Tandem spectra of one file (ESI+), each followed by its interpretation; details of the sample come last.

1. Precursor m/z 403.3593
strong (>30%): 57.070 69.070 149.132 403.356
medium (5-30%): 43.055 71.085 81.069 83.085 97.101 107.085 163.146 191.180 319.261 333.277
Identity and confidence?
Composition C27H47O2+; not identified further. Estimated probability 1.00.
Peaks: 43.055 C3H7+; 57.070 C4H9+; 69.070 C5H9+; 71.085 C5H11+; 81.069 C6H9+; 83.085 C6H11+; 97.101 C7H13+; 107.085 C8H11+; 149.132 C11H17+; 191.180 C14H23+; 333.277 C22H37O2+ loss of C5H10; 403.356 C27H47O2+ (precursor)

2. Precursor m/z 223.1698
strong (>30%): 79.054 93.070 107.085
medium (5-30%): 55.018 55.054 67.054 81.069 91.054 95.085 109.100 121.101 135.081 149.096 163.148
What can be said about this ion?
Composition C14H23O2+; not identified further. Estimated probability 1.00.
Peaks: 55.018 C3H3O+ loss of C11H20O; 55.054 C4H7+ loss of C10H16O2; 67.054 C5H7+ loss of C9H16O2; 79.054 C6H7+ loss of C8H16O2; 81.069 C6H9+ loss of C8H14O2; 91.054 C7H7+ loss of C7H16O2; 93.070 C7H9+ loss of C7H14O2; 95.085 C7H11+ loss of C7H12O2; 107.085 C8H11+ loss of C6H12O2; 109.100 C8H13+ loss of C6H10O2; 121.101 C9H13+ loss of C5H10O2; 135.081 C9H11O+ loss of C5H12O; 149.096 C10H13O+ loss of C4H10O; 163.148 C12H19+ loss of C2H4O2

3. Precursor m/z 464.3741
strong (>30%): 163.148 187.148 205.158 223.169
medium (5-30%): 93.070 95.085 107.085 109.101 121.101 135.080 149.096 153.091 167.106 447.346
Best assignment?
Tentative composition C28H50NO4+. Estimated probability 0.50.
Peaks: 93.070 C7H9+; 95.085 C7H11+; 107.085 C8H11+; 109.101 C8H13+; 121.101 C9H13+; 135.080 C9H11O+; 149.096 C10H13O+; 153.091 C9H13O2+; 163.148 C12H19+; 167.106 C10H15O2+; 187.148 C14H19+; 205.158 C14H21O+; 223.169 C14H23O2+; 447.346 C28H47O4+ loss of NH3

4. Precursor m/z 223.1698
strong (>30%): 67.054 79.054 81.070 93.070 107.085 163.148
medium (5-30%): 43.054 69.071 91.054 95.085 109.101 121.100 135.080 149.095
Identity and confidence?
Composition C14H23O2+; not identified further. Estimated probability 1.00. Co-elutes with scan 3, which gives this ion as a fragment: possibly formed in the source.
Peaks: 43.054 C3H7+ loss of C11H16O2; 67.054 C5H7+ loss of C9H16O2; 69.071 C5H9+ loss of C9H14O2; 79.054 C6H7+ loss of C8H16O2; 81.070 C6H9+ loss of C8H14O2; 91.054 C7H7+ loss of C7H16O2; 93.070 C7H9+ loss of C7H14O2; 95.085 C7H11+ loss of C7H12O2; 107.085 C8H11+ loss of C6H12O2; 109.101 C8H13+ loss of C6H10O2; 121.100 C9H13+ loss of C5H10O2; 135.080 C9H11O+ loss of C5H12O; 149.095 C10H13O+ loss of C4H10O; 163.148 C12H19+ loss of C2H4O2

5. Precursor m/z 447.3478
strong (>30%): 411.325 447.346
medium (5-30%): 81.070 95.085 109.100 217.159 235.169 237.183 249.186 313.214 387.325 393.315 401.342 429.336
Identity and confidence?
Composition C28H47O4+; not identified further. Estimated probability 0.97.
Peaks: 81.070 C6H9+; 95.085 C7H11+; 109.100 C8H13+; 217.159 C15H21O+; 235.169 C15H23O2+; 387.325 C26H43O2+ loss of C2H4O2; 393.315 C28H41O+ loss of 3 H2O; 401.342 C27H45O2+ loss of CH2O2; 411.325 C28H43O2+ loss of 2 H2O; 429.336 C28H45O3+ loss of H2O; 447.346 C28H47O4+ (precursor)

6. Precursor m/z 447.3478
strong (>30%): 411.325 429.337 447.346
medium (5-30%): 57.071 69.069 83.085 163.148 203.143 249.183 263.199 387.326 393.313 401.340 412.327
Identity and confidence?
Composition C28H47O4+; not identified further. Estimated probability 0.97.
Peaks: 69.069 C5H9+; 83.085 C6H11+; 163.148 C12H19+; 203.143 C14H19O+; 387.326 C26H43O2+ loss of C2H4O2; 401.340 C27H45O2+ loss of CH2O2; 411.325 C28H43O2+ loss of 2 H2O; 447.346 C28H47O4+ (precursor)

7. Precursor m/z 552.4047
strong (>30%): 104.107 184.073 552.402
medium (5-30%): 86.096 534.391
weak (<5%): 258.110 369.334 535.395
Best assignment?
LPC 20:0, C28H58NO7P, [M+H]+; lysophosphatidylcholine by its class-specific fragments.
Peaks: 86.096 C5H12N+; 104.107 C5H14NO+; 184.073 C5H15NO4P+; 534.391 C28H57NO6P+ loss of H2O; 552.402 C28H59NO7P+ (precursor)

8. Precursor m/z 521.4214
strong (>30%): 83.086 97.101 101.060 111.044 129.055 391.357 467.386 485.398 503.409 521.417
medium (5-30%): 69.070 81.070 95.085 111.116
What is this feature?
Level 4: C32H57O5+.
Peaks: 69.070 C5H9+; 81.070 C6H9+; 83.086 C6H11+; 95.085 C7H11+; 97.101 C7H13+; 101.060 C5H9O2+; 111.044 C6H7O2+; 111.116 C8H15+; 129.055 C6H9O3+; 391.357 C26H47O2+ loss of C6H10O3; 467.386 C32H51O2+ loss of 3 H2O; 485.398 C32H53O3+ loss of 2 H2O; 503.409 C32H55O4+ loss of H2O; 521.417 C32H57O5+ (precursor)

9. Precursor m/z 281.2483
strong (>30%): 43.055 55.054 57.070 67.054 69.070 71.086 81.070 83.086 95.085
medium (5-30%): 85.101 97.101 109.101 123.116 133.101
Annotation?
Composition C18H33O2+; not identified further. Estimated probability 1.00.
Peaks: 43.055 C3H7+; 55.054 C4H7+; 57.070 C4H9+; 67.054 C5H7+; 69.070 C5H9+; 71.086 C5H11+; 81.070 C6H9+; 83.086 C6H11+ loss of C12H22O2; 85.101 C6H13+ loss of C12H20O2; 95.085 C7H11+ loss of C11H22O2; 97.101 C7H13+ loss of C11H20O2; 109.101 C8H13+ loss of C10H20O2; 123.116 C9H15+ loss of C9H18O2; 133.101 C10H13+ loss of C8H20O2

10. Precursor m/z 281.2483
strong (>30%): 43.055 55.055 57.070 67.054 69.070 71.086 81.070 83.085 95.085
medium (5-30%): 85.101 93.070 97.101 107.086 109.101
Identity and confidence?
Composition C18H33O2+; not identified further. Estimated probability 1.00.
Peaks: 43.055 C3H7+; 55.055 C4H7+; 57.070 C4H9+; 67.054 C5H7+; 69.070 C5H9+; 71.086 C5H11+; 81.070 C6H9+; 83.085 C6H11+ loss of C12H22O2; 85.101 C6H13+ loss of C12H20O2; 93.070 C7H9+ loss of C11H24O2; 95.085 C7H11+ loss of C11H22O2; 97.101 C7H13+ loss of C11H20O2; 107.086 C8H11+ loss of C10H22O2; 109.101 C8H13+ loss of C10H20O2

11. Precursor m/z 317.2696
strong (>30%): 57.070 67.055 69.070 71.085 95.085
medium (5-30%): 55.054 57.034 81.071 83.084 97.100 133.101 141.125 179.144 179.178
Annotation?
Composition C18H37O4+; not identified further. Estimated probability 0.96.
Peaks: 55.054 C4H7+; 57.034 C3H5O+; 57.070 C4H9+; 67.055 C5H7+; 69.070 C5H9+; 71.085 C5H11+; 81.071 C6H9+; 83.084 C6H11+; 95.085 C7H11+; 133.101 C10H13+ loss of C8H24O4

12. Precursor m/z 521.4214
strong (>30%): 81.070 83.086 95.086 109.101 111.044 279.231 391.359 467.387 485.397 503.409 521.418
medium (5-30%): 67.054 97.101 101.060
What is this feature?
Precursor ion composition C32H57O5+; no structure assigned.
Peaks: 67.054 C5H7+; 81.070 C6H9+; 83.086 C6H11+; 95.086 C7H11+; 97.101 C7H13+; 101.060 C5H9O2+; 109.101 C8H13+; 111.044 C6H7O2+; 279.231 C18H31O2+; 467.387 C32H51O2+ loss of 3 H2O; 485.397 C32H53O3+ loss of 2 H2O; 503.409 C32H55O4+ loss of H2O; 521.418 C32H57O5+ (precursor)

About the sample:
Species: Homo sapiens
Instrument: 6545 Q-TOF LC/MS
Study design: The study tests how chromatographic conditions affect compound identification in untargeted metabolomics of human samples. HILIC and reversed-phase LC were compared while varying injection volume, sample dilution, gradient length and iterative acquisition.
Dose: 15 uL injection
Data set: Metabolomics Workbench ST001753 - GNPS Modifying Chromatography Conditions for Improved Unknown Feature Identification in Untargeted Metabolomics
